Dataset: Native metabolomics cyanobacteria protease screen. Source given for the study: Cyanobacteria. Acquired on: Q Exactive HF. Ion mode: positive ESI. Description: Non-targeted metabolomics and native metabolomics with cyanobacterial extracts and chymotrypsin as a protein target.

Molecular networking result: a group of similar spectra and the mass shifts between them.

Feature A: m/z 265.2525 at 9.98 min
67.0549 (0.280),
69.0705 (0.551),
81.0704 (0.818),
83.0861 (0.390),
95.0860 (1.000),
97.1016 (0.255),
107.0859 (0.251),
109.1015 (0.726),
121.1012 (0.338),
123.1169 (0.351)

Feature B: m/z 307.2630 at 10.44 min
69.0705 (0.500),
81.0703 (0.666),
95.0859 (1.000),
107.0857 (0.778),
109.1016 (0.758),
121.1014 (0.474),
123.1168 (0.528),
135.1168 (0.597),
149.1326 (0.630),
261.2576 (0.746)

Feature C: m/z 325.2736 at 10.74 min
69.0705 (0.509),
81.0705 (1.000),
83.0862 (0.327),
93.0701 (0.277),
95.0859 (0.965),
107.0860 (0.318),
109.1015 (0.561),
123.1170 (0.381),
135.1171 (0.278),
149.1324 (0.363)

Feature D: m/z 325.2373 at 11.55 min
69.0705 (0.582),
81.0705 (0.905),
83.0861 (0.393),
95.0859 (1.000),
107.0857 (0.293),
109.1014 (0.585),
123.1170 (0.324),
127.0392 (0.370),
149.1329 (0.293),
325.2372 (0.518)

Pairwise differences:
A to C: +60.0211, +C2H4O2
A to D: +59.9849, +CO3
A to B: +42.0105, +C2H2O

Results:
A: Ion C18H33O+, likely [M+H-H2O]+ of C18H34O2; structure open. Class: Fatty Acyls. Confidence 0.92.
C: Ion formula C20H37O3+; adduct and structure open. Confidence 1.00.
D: Ion formula C19H33O4+; adduct and structure open.
B: Ion formula C20H35O2+; adduct and structure open.
